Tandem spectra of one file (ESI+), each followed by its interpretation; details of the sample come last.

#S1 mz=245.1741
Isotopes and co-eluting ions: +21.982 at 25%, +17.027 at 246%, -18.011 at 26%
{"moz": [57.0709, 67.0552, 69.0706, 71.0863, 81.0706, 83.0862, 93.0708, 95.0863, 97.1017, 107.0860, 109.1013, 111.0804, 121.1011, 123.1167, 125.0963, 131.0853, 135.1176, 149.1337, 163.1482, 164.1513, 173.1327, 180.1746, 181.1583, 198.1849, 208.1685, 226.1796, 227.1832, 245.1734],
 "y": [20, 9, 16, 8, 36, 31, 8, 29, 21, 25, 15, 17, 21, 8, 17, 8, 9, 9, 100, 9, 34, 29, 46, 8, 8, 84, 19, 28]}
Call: Ion C13H25O4+, likely [M+H]+ of C13H24O4; structure open. RT = 14.1 min Energy setting: 30.
Ranked candidates for C13H24O4 [M+H]+: Brassylic acid, O=C(O)CCCCCCCCCCCC(=O)O, p=0.12; 12-methoxy-12-oxododecanoic acid, COC(=O)CCCCCCCCCCC(=O)O, p=0.03; not listed, p=0.85
Peak formulas, by exact mass: 57.0709 C4H9+; 67.0552 C5H7+; 69.0706 C5H9+; 71.0863 C5H11+; 81.0706 C6H9+; 83.0862 C6H11+; 93.0708 C7H9+; 95.0863 C7H11+; 97.1017 C7H13+; 107.0860 C8H11+; 109.1013 C8H13+; 111.0804 C7H11O+; 121.1011 C9H13+; 123.1167 C9H15+; 125.0963 C8H13O+; 131.0853 C10H11+; 135.1176 C10H15+; 149.1337 C11H17+; 163.1482 C12H19+; 173.1327 C13H17+; 245.1734 C13H25O4+ precursor

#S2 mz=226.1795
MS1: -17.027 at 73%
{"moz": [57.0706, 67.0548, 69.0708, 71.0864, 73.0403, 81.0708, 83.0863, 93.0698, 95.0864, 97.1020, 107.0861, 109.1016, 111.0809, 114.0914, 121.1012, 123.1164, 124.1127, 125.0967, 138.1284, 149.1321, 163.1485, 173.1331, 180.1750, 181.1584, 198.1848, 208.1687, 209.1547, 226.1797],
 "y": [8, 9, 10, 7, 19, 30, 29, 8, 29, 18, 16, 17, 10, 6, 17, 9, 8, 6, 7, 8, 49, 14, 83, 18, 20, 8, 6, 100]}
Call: Ion formula C13H24NO2+; adduct and structure open. RT = 14.1 min Energy setting: 30.
Peak formulas, by exact mass: 57.0706 C4H9+; 67.0548 C5H7+; 69.0708 C5H9+; 71.0864 C5H11+; 81.0708 C6H9+; 83.0863 C6H11+; 93.0698 C7H9+; 95.0864 C7H11+; 97.1020 C7H13+; 107.0861 C8H11+; 109.1016 C8H13+; 111.0809 C7H11O+; 114.0914 C6H12NO+; 121.1012 C9H13+; 123.1164 C9H15+; 124.1127 C8H14N+; 125.0967 C8H13O+; 138.1284 C9H16N+; 149.1321 C11H17+; 163.1485 C12H19+; 173.1331 C13H17+; 180.1750 C12H22N+; 209.1547 C13H21O2+; 226.1797 C13H24NO2+ precursor

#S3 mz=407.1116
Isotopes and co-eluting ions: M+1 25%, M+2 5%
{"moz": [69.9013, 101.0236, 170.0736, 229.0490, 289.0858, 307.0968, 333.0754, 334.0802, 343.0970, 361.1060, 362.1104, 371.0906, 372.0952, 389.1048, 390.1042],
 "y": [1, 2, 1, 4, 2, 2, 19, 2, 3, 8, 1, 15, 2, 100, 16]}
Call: Ion C23H19O7+, likely [M+H]+ of C23H18O7; structure open. Class: Benzene and substituted derivatives. RT = 14.2 min Energy setting: 30.
Ranked candidates for C23H18O7 [M+H]+: O=C(O)CCC(=O)c1ccc(Oc2ccc(Oc3ccc(C(=O)O)cc3)cc2)cc1 (in silico), p=0.19; not listed, p=0.81
Peak formulas, by exact mass: 389.1048 C23H17O6+

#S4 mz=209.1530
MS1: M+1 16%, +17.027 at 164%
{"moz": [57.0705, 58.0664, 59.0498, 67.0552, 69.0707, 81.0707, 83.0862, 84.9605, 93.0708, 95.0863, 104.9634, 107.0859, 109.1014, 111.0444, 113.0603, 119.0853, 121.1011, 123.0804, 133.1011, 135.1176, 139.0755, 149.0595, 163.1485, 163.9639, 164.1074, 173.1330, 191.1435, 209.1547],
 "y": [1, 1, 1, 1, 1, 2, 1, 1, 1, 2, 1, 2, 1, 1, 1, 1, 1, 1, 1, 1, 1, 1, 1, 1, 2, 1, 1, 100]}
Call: Ion C13H21O2+, likely [M+H]+ of C13H20O2; structure open. RT = 14.2 min Energy setting: 30.
Peak formulas, by exact mass: 57.0705 C4H9+; 59.0498 C3H7O+; 67.0552 C5H7+; 69.0707 C5H9+; 81.0707 C6H9+; 83.0862 C6H11+; 93.0708 C7H9+; 95.0863 C7H11+; 107.0859 C8H11+; 109.1014 C8H13+; 111.0444 C6H7O2+; 113.0603 C6H9O2+; 119.0853 C9H11+; 121.1011 C9H13+; 123.0804 C8H11O+; 133.1011 C10H13+; 135.1176 C10H15+; 139.0755 C8H11O2+; 163.1485 C12H19+; 173.1330 C13H17+; 191.1435 C13H19O+; 209.1547 C13H21O2+ precursor

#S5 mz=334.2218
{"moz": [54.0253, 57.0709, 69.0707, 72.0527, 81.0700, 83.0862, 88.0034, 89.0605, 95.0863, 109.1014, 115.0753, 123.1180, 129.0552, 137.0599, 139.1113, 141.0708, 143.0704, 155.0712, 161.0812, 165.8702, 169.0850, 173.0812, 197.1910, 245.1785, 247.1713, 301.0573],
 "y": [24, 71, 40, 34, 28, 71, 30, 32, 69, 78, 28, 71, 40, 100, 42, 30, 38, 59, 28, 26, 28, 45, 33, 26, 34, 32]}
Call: Ion formula C16H32NO6+; adduct and structure open. RT = 14.3 min Energy setting: 30.
Peak formulas, by exact mass: 57.0709 C4H9+; 69.0707 C5H9+; 81.0700 C6H9+; 83.0862 C6H11+; 89.0605 C4H9O2+; 95.0863 C7H11+; 109.1014 C8H13+; 115.0753 C6H11O2+; 123.1180 C9H15+; 129.0552 C6H9O3+; 137.0599 C8H9O2+; 139.1113 C9H15O+; 141.0708 C11H9+; 143.0704 C7H11O3+; 155.0712 C8H11O3+; 161.0812 C7H13O4+; 173.0812 C8H13O4+; 197.1910 C13H25O+; 245.1785 C16H23NO+•

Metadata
Species: Homo sapiens
MS platform: Agilent 6545 QTOF
Sample metadata: genotype: control (empty vector); extract: 80% methanol; strain: MDA-MB-231; material: breast cancer cells; chromatography: Reversed phase; Agilent InfityLab Poroshell 120 SB-C18 (100 x 2.1mm, 2.7um)
Title: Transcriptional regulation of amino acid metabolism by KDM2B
